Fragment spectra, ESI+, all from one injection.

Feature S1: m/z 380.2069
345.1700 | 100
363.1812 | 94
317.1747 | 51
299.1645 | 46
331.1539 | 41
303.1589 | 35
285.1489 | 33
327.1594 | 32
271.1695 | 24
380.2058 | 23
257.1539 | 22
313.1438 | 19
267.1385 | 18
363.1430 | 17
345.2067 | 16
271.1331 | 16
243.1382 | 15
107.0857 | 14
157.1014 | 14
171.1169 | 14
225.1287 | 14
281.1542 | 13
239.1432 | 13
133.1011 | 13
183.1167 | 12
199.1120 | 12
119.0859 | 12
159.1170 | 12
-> Likely formula C20H26O6 ([M+NH4]+, ion C20H30NO6+). It comes off at 7.7 min.
Fragment ions: 107.0857 C8H11+ | 119.0859 C9H11+ | 157.1014 C12H13+ | 159.1170 C12H15+ | 171.1169 C13H15+ | 183.1167 C14H15+ | 199.1120 C14H15O+ | 239.1432 C17H19O+ | 243.1382 C16H19O2+ | 257.1539 C17H21O2+ | 267.1385 C18H19O2+ | 271.1331 C17H19O3+ | 271.1695 C18H23O2+ | 281.1542 C19H21O2+ (loss of CH9NO4) | 285.1489 C18H21O3+ (loss of C2H9NO3) | 299.1645 C19H23O3+ (loss of CH7NO3) | 303.1589 C18H23O4+ (loss of C2H7NO2) | 313.1438 C19H21O4+ (loss of CH9NO2) | 317.1747 C19H25O4+ (loss of CH5NO2) | 327.1594 C20H23O4+ (loss of 2 H2O + NH3) | 331.1539 C19H23O5+ (loss of CH7NO) | 345.1700 C20H25O5+ (loss of H2O + NH3) | 363.1812 C20H27O6+ (loss of NH3) | 380.2058 C20H30NO6+ precursor

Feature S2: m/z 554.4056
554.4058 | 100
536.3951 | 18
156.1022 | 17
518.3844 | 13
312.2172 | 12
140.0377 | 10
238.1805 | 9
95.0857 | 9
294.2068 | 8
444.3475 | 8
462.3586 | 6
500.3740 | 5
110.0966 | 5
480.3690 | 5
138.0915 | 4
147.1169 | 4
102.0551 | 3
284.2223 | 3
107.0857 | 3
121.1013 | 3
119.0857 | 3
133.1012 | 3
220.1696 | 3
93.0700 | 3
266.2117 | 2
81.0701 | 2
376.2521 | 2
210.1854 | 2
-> Likely formula C31H55NO7 ([M+H]+, ion C31H56NO7+). It comes off at 7.8 min.
Fragment ions: 81.0701 C6H9+ | 93.0700 C7H9+ | 95.0857 C7H11+ | 102.0551 C4H8NO2+ | 107.0857 C8H11+ | 110.0966 C7H12N+ | 119.0857 C9H11+ | 121.1013 C9H13+ | 138.0915 C8H12NO+ | 147.1169 C11H15+ | 156.1022 C8H14NO2+ | 210.1854 C13H24NO+ | 220.1696 C14H22NO+ | 238.1805 C14H24NO2+ | 266.2117 C16H28NO2+ | 284.2223 C16H30NO3+ | 294.2068 C17H28NO3+ | 312.2172 C17H30NO4+ | 444.3475 C28H46NO3+ | 462.3586 C28H48NO4+ (loss of C3H8O3) | 480.3690 C28H50NO5+ (loss of C3H6O2) | 500.3740 C31H50NO4+ (loss of 3 H2O) | 518.3844 C31H52NO5+ (loss of 2 H2O) | 536.3951 C31H54NO6+ (loss of H2O) | 554.4058 C31H56NO7+ precursor

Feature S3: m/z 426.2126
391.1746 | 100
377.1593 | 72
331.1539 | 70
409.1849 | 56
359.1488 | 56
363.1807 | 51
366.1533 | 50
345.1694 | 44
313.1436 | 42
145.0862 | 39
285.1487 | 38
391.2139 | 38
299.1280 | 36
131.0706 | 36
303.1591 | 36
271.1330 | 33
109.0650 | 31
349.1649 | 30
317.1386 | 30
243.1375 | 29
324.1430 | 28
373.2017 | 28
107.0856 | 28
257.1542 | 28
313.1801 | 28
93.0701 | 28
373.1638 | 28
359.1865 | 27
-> Likely formula C21H28O8 ([M+NH4]+, ion C21H32NO8+). It comes off at 7.7 min.
Fragment ions: 93.0701 C7H9+ | 107.0856 C8H11+ | 109.0650 C7H9O+ | 131.0706 C6H11O3+ | 145.0862 C7H13O3+ | 243.1375 C16H19O2+ | 257.1542 C17H21O2+ | 285.1487 C18H21O3+ | 299.1280 C18H19O4+ | 303.1591 C18H23O4+ | 313.1436 C19H21O4+ | 313.1801 C20H25O3+ | 317.1386 C18H21O5+ | 331.1539 C19H23O5+ (loss of C2H9NO3) | 345.1694 C20H25O5+ (loss of CH7NO3) | 349.1649 C19H25O6+ (loss of C2H7NO2) | 359.1488 C20H23O6+ (loss of CH9NO2) | 363.1807 C20H27O6+ (loss of CH5NO2) | 377.1593 C20H25O7+ (loss of CH7NO) | 391.1746 C21H27O7+ (loss of H2O + NH3) | 409.1849 C21H29O8+ (loss of NH3)

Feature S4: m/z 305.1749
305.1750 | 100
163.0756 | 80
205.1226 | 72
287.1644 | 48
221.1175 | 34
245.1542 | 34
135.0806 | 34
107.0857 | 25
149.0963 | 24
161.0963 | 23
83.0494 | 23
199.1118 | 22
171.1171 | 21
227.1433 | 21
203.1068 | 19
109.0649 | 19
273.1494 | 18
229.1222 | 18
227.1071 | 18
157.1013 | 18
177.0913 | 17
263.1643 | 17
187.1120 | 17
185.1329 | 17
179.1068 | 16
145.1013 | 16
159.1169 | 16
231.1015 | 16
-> The ion is C18H25O4+. It comes off at 7.7 min.
Fragment ions: 83.0494 C5H7O+ | 107.0857 C8H11+ | 109.0649 C7H9O+ | 135.0806 C9H11O+ | 145.1013 C11H13+ | 149.0963 C10H13O+ | 157.1013 C12H13+ | 159.1169 C12H15+ | 161.0963 C11H13O+ | 163.0756 C10H11O2+ | 171.1171 C13H15+ | 177.0913 C11H13O2+ | 179.1068 C11H15O2+ | 185.1329 C14H17+ | 187.1120 C13H15O+ | 199.1118 C14H15O+ | 203.1068 C13H15O2+ | 205.1226 C13H17O2+ | 221.1175 C13H17O3+ (loss of C5H8O) | 227.1071 C15H15O2+ (loss of C3H10O2) | 227.1433 C16H19O+ (loss of C2H6O3) | 229.1222 C15H17O2+ (loss of C3H8O2) | 231.1015 C14H15O3+ (loss of C4H10O) | 245.1542 C16H21O2+ (loss of C2H4O2) | 263.1643 C16H23O3+ (loss of C2H2O) | 273.1494 C17H21O3+ (loss of CH4O) | 287.1644 C18H23O3+ (loss of H2O) | 305.1750 C18H25O4+ precursor

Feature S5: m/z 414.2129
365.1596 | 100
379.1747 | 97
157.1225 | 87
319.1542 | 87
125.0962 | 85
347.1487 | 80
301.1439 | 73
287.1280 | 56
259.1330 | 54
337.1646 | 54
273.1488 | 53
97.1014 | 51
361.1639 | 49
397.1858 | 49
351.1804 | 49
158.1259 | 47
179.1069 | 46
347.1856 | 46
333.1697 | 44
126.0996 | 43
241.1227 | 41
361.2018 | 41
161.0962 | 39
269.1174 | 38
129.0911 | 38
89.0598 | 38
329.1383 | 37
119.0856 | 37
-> Likely formula C20H28O8 ([M+NH4]+, ion C20H32NO8+). It comes off at 7.7 min.
Fragment ions: 89.0598 C4H9O2+ | 97.1014 C7H13+ | 119.0856 C9H11+ | 125.0962 C8H13O+ | 129.0911 C7H13O2+ | 157.1225 C9H17O2+ | 161.0962 C11H13O+ | 179.1069 C11H15O2+ | 269.1174 C17H17O3+ | 273.1488 C17H21O3+ | 287.1280 C17H19O4+ | 301.1439 C18H21O4+ | 319.1542 C18H23O5+ (loss of C2H9NO3) | 329.1383 C19H21O5+ (loss of CH11NO3) | 333.1697 C19H25O5+ (loss of CH7NO3) | 337.1646 C18H25O6+ (loss of C2H7NO2) | 347.1487 C19H23O6+ (loss of CH9NO2) | 351.1804 C19H27O6+ (loss of CH5NO2) | 361.1639 C20H25O6+ (loss of 2 H2O + NH3) | 365.1596 C19H25O7+ (loss of CH7NO) | 379.1747 C20H27O7+ (loss of H2O + NH3) | 397.1858 C20H29O8+ (loss of NH3)

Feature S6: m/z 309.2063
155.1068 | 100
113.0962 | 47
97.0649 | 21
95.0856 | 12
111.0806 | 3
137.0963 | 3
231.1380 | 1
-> The ion is C18H29O4+. Likely class: Organooxygen compounds. It comes off at 7.8 min.
Fragment ions: 95.0856 C7H11+ | 97.0649 C6H9O+ | 113.0962 C7H13O+ | 155.1068 C9H15O2+

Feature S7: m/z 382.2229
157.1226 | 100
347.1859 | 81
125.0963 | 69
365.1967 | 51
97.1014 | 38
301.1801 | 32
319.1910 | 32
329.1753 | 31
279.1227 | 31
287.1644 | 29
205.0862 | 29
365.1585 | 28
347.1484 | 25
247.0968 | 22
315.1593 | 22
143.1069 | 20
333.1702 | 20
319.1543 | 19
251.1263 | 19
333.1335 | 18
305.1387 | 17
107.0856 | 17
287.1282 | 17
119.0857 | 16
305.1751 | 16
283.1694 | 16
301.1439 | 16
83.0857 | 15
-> Likely formula C20H28O6 ([M+NH4]+, ion C20H32NO6+). It comes off at 7.8 min.
Fragment ions: 83.0857 C6H11+ | 97.1014 C7H13+ | 107.0856 C8H11+ | 119.0857 C9H11+ | 125.0963 C8H13O+ | 143.1069 C8H15O2+ | 157.1226 C9H17O2+ | 205.0862 C12H13O3+ | 279.1227 C15H19O5+ | 283.1694 C19H23O2+ (loss of CH9NO4) | 287.1282 C17H19O4+ (loss of C3H13NO2) | 287.1644 C18H23O3+ (loss of C2H9NO3) | 301.1439 C18H21O4+ (loss of C2H11NO2) | 301.1801 C19H25O3+ (loss of CH7NO3) | 305.1387 C17H21O5+ (loss of C3H11NO) | 305.1751 C18H25O4+ (loss of C2H7NO2) | 315.1593 C19H23O4+ (loss of CH9NO2) | 319.1543 C18H23O5+ (loss of C2H9NO) | 319.1910 C19H27O4+ (loss of CH5NO2) | 329.1753 C20H25O4+ (loss of 2 H2O + NH3) | 333.1702 C19H25O5+ (loss of CH7NO) | 347.1859 C20H27O5+ (loss of H2O + NH3) | 365.1967 C20H29O6+ (loss of NH3)

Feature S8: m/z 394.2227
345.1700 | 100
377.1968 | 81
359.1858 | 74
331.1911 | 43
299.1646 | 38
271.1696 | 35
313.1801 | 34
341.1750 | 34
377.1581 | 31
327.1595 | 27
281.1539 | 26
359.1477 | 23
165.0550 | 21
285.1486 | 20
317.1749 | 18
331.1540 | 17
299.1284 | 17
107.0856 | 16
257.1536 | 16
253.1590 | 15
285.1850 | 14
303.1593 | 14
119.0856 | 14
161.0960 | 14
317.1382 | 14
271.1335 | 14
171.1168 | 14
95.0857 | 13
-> Likely formula C21H28O6 ([M+NH4]+, ion C21H32NO6+). It comes off at 7.8 min.
Fragment ions: 95.0857 C7H11+ | 107.0856 C8H11+ | 119.0856 C9H11+ | 161.0960 C11H13O+ | 165.0550 C9H9O3+ | 171.1168 C13H15+ | 253.1590 C18H21O+ | 257.1536 C17H21O2+ | 271.1696 C18H23O2+ | 281.1539 C19H21O2+ | 285.1486 C18H21O3+ | 285.1850 C19H25O2+ | 299.1284 C18H19O4+ (loss of C3H13NO2) | 299.1646 C19H23O3+ (loss of C2H9NO3) | 303.1593 C18H23O4+ (loss of C3H9NO2) | 313.1801 C20H25O3+ (loss of CH7NO3) | 317.1382 C18H21O5+ (loss of C3H11NO) | 317.1749 C19H25O4+ (loss of C2H7NO2) | 327.1595 C20H23O4+ (loss of CH9NO2) | 331.1540 C19H23O5+ (loss of C2H9NO) | 331.1911 C20H27O4+ (loss of CH5NO2) | 341.1750 C21H25O4+ (loss of 2 H2O + NH3) | 345.1700 C20H25O5+ (loss of CH7NO) | 359.1858 C21H27O5+ (loss of H2O + NH3) | 377.1968 C21H29O6+ (loss of NH3)

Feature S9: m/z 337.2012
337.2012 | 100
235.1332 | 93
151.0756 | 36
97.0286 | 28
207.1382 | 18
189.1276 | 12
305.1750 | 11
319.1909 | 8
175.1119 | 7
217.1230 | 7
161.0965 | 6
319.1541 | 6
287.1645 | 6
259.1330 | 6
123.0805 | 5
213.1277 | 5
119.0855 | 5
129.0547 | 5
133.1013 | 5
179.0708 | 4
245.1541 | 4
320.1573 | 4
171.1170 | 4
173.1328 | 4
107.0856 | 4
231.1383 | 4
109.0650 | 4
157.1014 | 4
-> The ion is C19H29O5+. It comes off at 7.7 min.
Fragment ions: 97.0286 C5H5O2+ | 107.0856 C8H11+ | 109.0650 C7H9O+ | 119.0855 C9H11+ | 123.0805 C8H11O+ | 129.0547 C6H9O3+ | 151.0756 C9H11O2+ | 157.1014 C12H13+ | 161.0965 C11H13O+ | 171.1170 C13H15+ | 173.1328 C13H17+ | 175.1119 C12H15O+ | 179.0708 C10H11O3+ | 189.1276 C13H17O+ | 207.1382 C13H19O2+ | 217.1230 C14H17O2+ | 231.1383 C15H19O2+ | 235.1332 C14H19O3+ | 245.1541 C16H21O2+ (loss of C3H8O3) | 259.1330 C16H19O3+ (loss of C3H10O2) | 287.1645 C18H23O3+ (loss of CH6O2) | 305.1750 C18H25O4+ (loss of CH4O) | 319.1909 C19H27O4+ (loss of H2O) | 337.2012 C19H29O5+ precursor

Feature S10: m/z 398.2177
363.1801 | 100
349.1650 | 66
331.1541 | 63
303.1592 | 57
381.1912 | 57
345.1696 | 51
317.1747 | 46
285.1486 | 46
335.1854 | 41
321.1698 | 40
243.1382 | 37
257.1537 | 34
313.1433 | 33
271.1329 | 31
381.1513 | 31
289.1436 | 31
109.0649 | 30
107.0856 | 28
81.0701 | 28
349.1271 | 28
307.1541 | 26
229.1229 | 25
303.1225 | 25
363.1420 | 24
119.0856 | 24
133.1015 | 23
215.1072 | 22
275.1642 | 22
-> Likely formula C20H28O7 ([M+NH4]+, ion C20H32NO7+). It comes off at 7.7 min.
Fragment ions: 81.0701 C6H9+ | 107.0856 C8H11+ | 109.0649 C7H9O+ | 119.0856 C9H11+ | 215.1072 C14H15O2+ | 257.1537 C17H21O2+ | 271.1329 C17H19O3+ | 275.1642 C17H23O3+ | 285.1486 C18H21O3+ | 289.1436 C17H21O4+ | 303.1225 C17H19O5+ (loss of C3H13NO2) | 303.1592 C18H23O4+ (loss of C2H9NO3) | 307.1541 C17H23O5+ (loss of C3H9NO2) | 313.1433 C19H21O4+ (loss of CH11NO3) | 317.1747 C19H25O4+ (loss of CH7NO3) | 321.1698 C18H25O5+ (loss of C2H7NO2) | 331.1541 C19H23O5+ (loss of CH9NO2) | 335.1854 C19H27O5+ (loss of CH5NO2) | 345.1696 C20H25O5+ (loss of 2 H2O + NH3) | 349.1650 C19H25O6+ (loss of CH7NO) | 363.1801 C20H27O6+ (loss of H2O + NH3) | 381.1912 C20H29O7+ (loss of NH3)

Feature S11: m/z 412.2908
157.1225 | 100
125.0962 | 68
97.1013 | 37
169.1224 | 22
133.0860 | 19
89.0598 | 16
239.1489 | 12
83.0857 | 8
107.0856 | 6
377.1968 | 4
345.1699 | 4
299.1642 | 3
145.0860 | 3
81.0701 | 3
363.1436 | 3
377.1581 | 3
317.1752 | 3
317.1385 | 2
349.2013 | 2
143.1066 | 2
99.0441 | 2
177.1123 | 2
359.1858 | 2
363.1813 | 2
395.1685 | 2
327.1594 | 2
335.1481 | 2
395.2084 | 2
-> Likely formula C19H38O8 ([M+NH4]+, ion C19H42NO8+). Likely class: Fatty Acyls. It comes off at 7.7 min.
Fragment ions: 83.0857 C6H11+ | 89.0598 C4H9O2+ | 97.1013 C7H13+ | 107.0856 C8H11+ | 125.0962 C8H13O+ | 157.1225 C9H17O2+ | 169.1224 C10H17O2+ | 239.1489 C10H23O6+

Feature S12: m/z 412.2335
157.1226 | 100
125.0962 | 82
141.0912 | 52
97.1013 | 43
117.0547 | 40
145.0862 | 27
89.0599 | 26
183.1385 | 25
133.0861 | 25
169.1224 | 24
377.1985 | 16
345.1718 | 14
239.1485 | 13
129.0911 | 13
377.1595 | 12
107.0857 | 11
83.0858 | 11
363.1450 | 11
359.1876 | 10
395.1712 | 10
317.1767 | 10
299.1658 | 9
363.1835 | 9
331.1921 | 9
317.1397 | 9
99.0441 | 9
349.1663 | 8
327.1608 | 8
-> Likely formula C21H30O7 ([M+NH4]+, ion C21H34NO7+). It comes off at 7.6 min.
Fragment ions: 83.0858 C6H11+ | 89.0599 C4H9O2+ | 97.1013 C7H13+ | 99.0441 C5H7O2+ | 107.0857 C8H11+ | 117.0547 C5H9O3+ | 125.0962 C8H13O+ | 129.0911 C7H13O2+ | 141.0912 C8H13O2+ | 145.0862 C7H13O3+ | 157.1226 C9H17O2+ | 169.1224 C10H17O2+ | 183.1385 C11H19O2+ | 239.1485 C10H23O6+

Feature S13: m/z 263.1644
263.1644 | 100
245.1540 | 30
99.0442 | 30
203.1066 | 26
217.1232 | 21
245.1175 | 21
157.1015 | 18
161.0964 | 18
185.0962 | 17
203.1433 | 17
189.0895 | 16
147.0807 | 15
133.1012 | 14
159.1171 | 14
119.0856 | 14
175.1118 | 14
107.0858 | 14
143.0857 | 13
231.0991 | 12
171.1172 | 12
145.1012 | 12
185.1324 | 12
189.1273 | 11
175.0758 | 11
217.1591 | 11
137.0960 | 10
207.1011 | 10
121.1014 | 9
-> The ion is C16H23O3+. It comes off at 7.8 min.
Fragment ions: 99.0442 C5H7O2+ | 107.0858 C8H11+ | 119.0856 C9H11+ | 121.1014 C9H13+ | 137.0960 C9H13O+ | 143.0857 C11H11+ | 145.1012 C11H13+ | 147.0807 C10H11O+ | 157.1015 C12H13+ | 159.1171 C12H15+ | 161.0964 C11H13O+ | 171.1172 C13H15+ (loss of C3H8O3) | 175.0758 C11H11O2+ (loss of C5H12O) | 175.1118 C12H15O+ (loss of C4H8O2) | 185.0962 C13H13O+ (loss of C3H10O2) | 185.1324 C14H17+ (loss of C2H6O3) | 189.1273 C13H17O+ (loss of C3H6O2) | 203.1066 C13H15O2+ (loss of C3H8O) | 203.1433 C14H19O+ (loss of C2H4O2) | 207.1011 C12H15O3+ (loss of C4H8) | 217.1232 C14H17O2+ (loss of C2H6O) | 217.1591 C15H21O+ (loss of CH2O2) | 245.1540 C16H21O2+ (loss of H2O) | 263.1644 C16H23O3+ precursor

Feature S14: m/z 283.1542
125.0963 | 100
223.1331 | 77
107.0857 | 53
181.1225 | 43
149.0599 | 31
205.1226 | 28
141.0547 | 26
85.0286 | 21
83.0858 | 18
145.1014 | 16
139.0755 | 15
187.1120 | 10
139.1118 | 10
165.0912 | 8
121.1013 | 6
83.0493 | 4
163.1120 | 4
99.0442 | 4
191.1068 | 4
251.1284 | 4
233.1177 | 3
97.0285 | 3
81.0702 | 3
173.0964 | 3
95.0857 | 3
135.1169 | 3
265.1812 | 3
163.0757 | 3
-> The ion is C15H23O5+. It comes off at 7.9 min.
Fragment ions: 83.0493 C5H7O+ | 83.0858 C6H11+ | 85.0286 C4H5O2+ | 99.0442 C5H7O2+ | 107.0857 C8H11+ | 121.1013 C9H13+ | 125.0963 C8H13O+ | 139.0755 C8H11O2+ | 139.1118 C9H15O+ | 141.0547 C7H9O3+ | 145.1014 C11H13+ | 149.0599 C9H9O2+ | 163.1120 C11H15O+ | 165.0912 C10H13O2+ | 181.1225 C11H17O2+ | 187.1120 C13H15O+ (loss of C2H8O4) | 205.1226 C13H17O2+ (loss of C2H6O3) | 223.1331 C13H19O3+ (loss of C2H4O2)

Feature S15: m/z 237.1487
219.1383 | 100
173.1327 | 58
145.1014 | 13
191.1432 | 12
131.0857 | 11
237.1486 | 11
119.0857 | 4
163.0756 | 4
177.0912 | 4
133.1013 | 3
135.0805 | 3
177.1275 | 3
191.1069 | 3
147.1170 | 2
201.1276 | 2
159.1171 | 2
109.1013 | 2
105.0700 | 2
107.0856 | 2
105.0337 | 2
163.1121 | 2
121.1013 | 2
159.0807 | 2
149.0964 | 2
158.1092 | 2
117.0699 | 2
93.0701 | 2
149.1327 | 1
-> Likely formula C14H20O3 ([M+H]+, ion C14H21O3+). It comes off at 7.7 min.
Fragment ions: 119.0857 C9H11+ | 131.0857 C10H11+ | 145.1014 C11H13+ (loss of C3H8O3) | 163.0756 C10H11O2+ (loss of C4H10O) | 173.1327 C13H17+ (loss of CH2O2 + H2O) | 177.0912 C11H13O2+ (loss of C3H8O) | 191.1432 C13H19O+ (loss of CH2O2) | 219.1383 C14H19O2+ (loss of H2O) | 237.1486 C14H21O3+ precursor

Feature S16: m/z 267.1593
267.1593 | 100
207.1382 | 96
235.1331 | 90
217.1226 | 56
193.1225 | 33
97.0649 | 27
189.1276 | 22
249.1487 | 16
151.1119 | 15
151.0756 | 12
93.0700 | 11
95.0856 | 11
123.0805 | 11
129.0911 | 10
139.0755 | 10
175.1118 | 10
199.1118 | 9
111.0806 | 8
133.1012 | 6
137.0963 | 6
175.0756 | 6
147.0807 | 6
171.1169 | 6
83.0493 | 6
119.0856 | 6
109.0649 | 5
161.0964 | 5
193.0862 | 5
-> The ion is C15H23O4+. It comes off at 7.6 min.
Fragment ions: 83.0493 C5H7O+ | 93.0700 C7H9+ | 95.0856 C7H11+ | 97.0649 C6H9O+ | 109.0649 C7H9O+ | 111.0806 C7H11O+ | 119.0856 C9H11+ | 123.0805 C8H11O+ | 129.0911 C7H13O2+ | 137.0963 C9H13O+ | 139.0755 C8H11O2+ | 147.0807 C10H11O+ | 151.0756 C9H11O2+ | 151.1119 C10H15O+ | 161.0964 C11H13O+ | 171.1169 C13H15+ (loss of C2H8O4) | 175.1118 C12H15O+ (loss of C3H8O3) | 189.1276 C13H17O+ (loss of C2H6O3) | 193.0862 C11H13O3+ (loss of C4H10O) | 193.1225 C12H17O2+ (loss of C3H6O2) | 199.1118 C14H15O+ (loss of CH8O3) | 207.1382 C13H19O2+ (loss of C2H4O2) | 217.1226 C14H17O2+ (loss of CH6O2) | 235.1331 C14H19O3+ (loss of CH4O) | 249.1487 C15H21O3+ (loss of H2O) | 267.1593 C15H23O4+ precursor

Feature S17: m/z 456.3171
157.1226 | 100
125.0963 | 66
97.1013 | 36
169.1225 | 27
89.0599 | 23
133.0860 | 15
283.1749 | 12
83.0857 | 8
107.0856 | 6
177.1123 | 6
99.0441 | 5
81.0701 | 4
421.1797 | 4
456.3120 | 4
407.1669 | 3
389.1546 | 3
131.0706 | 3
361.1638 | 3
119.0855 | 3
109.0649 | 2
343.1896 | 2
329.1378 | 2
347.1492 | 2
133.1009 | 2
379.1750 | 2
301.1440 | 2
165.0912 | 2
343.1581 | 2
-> Likely formula C21H42O9 ([M+NH4]+, ion C21H46NO9+). Likely class: Fatty Acyls. It comes off at 7.8 min.
Fragment ions: 81.0701 C6H9+ | 83.0857 C6H11+ | 89.0599 C4H9O2+ | 97.1013 C7H13+ | 99.0441 C5H7O2+ | 107.0856 C8H11+ | 125.0963 C8H13O+ | 157.1226 C9H17O2+ | 169.1225 C10H17O2+ | 177.1123 C8H17O4+ | 283.1749 C12H27O7+ | 456.3120 C21H46NO9+ precursor

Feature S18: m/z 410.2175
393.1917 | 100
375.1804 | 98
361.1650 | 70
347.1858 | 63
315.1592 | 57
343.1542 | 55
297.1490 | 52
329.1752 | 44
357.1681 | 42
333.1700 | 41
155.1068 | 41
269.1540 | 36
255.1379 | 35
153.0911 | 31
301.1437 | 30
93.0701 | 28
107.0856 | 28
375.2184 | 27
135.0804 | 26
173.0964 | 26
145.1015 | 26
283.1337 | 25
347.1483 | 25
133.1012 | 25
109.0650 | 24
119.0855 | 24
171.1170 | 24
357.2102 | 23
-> Likely formula C21H28O7 ([M+NH4]+, ion C21H32NO7+). It comes off at 7.9 min.
Fragment ions: 93.0701 C7H9+ | 107.0856 C8H11+ | 109.0650 C7H9O+ | 119.0855 C9H11+ | 135.0804 C9H11O+ | 145.1015 C11H13+ | 153.0911 C9H13O2+ | 155.1068 C9H15O2+ | 171.1170 C13H15+ | 173.0964 C12H13O+ | 269.1540 C18H21O2+ | 283.1337 C18H19O3+ | 297.1490 C19H21O3+ | 301.1437 C18H21O4+ | 315.1592 C19H23O4+ (loss of C2H9NO3) | 329.1752 C20H25O4+ (loss of CH7NO3) | 333.1700 C19H25O5+ (loss of C2H7NO2) | 343.1542 C20H23O5+ (loss of CH9NO2) | 347.1483 C19H23O6+ (loss of C2H9NO) | 347.1858 C20H27O5+ (loss of CH5NO2) | 361.1650 C20H25O6+ (loss of CH7NO) | 375.1804 C21H27O6+ (loss of H2O + NH3) | 393.1917 C21H29O7+ (loss of NH3)

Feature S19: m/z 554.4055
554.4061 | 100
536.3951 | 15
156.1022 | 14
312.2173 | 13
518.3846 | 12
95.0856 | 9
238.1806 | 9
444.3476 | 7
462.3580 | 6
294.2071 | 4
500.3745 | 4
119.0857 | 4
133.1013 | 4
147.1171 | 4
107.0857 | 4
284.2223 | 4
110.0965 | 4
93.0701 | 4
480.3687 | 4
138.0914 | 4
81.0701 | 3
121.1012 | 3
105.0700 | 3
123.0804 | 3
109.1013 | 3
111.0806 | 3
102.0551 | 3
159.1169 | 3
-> Likely formula C31H55NO7 ([M+H]+, ion C31H56NO7+). It comes off at 7.7 min.
Fragment ions: 81.0701 C6H9+ | 93.0701 C7H9+ | 95.0856 C7H11+ | 102.0551 C4H8NO2+ | 105.0700 C8H9+ | 107.0857 C8H11+ | 109.1013 C8H13+ | 110.0965 C7H12N+ | 111.0806 C7H11O+ | 119.0857 C9H11+ | 121.1012 C9H13+ | 123.0804 C8H11O+ | 138.0914 C8H12NO+ | 147.1171 C11H15+ | 156.1022 C8H14NO2+ | 159.1169 C12H15+ | 238.1806 C14H24NO2+ | 284.2223 C16H30NO3+ | 294.2071 C17H28NO3+ | 312.2173 C17H30NO4+ | 444.3476 C28H46NO3+ | 462.3580 C28H48NO4+ (loss of C3H8O3) | 480.3687 C28H50NO5+ (loss of C3H6O2) | 500.3745 C31H50NO4+ (loss of 3 H2O) | 518.3846 C31H52NO5+ (loss of 2 H2O) | 536.3951 C31H54NO6+ (loss of H2O) | 554.4061 C31H56NO7+ precursor

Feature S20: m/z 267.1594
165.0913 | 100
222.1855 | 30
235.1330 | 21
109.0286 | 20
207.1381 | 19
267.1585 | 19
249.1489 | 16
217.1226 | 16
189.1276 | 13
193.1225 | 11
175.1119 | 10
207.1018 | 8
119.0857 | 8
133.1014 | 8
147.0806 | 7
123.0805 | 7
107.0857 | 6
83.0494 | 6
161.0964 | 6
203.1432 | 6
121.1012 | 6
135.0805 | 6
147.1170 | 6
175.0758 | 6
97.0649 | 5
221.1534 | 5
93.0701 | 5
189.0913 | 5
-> The ion is C15H23O4+. It comes off at 7.7 min.
Fragment ions: 83.0494 C5H7O+ | 93.0701 C7H9+ | 97.0649 C6H9O+ | 107.0857 C8H11+ | 109.0286 C6H5O2+ | 119.0857 C9H11+ | 121.1012 C9H13+ | 123.0805 C8H11O+ | 135.0805 C9H11O+ | 147.0806 C10H11O+ | 147.1170 C11H15+ | 161.0964 C11H13O+ | 165.0913 C10H13O2+ | 175.1119 C12H15O+ (loss of C3H8O3) | 189.0913 C12H13O2+ (loss of C3H10O2) | 189.1276 C13H17O+ (loss of C2H6O3) | 193.1225 C12H17O2+ (loss of C3H6O2) | 203.1432 C14H19O+ (loss of CH2O2 + H2O) | 207.1018 C12H15O3+ (loss of C3H8O) | 207.1381 C13H19O2+ (loss of C2H4O2) | 217.1226 C14H17O2+ (loss of CH6O2) | 221.1534 C14H21O2+ (loss of CH2O2) | 235.1330 C14H19O3+ (loss of CH4O) | 249.1489 C15H21O3+ (loss of H2O) | 267.1585 C15H23O4+ precursor

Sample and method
Source given for the study: Ocean Environmental Samples
Instrument: Q Exactive
Method: Q Exactive
Project: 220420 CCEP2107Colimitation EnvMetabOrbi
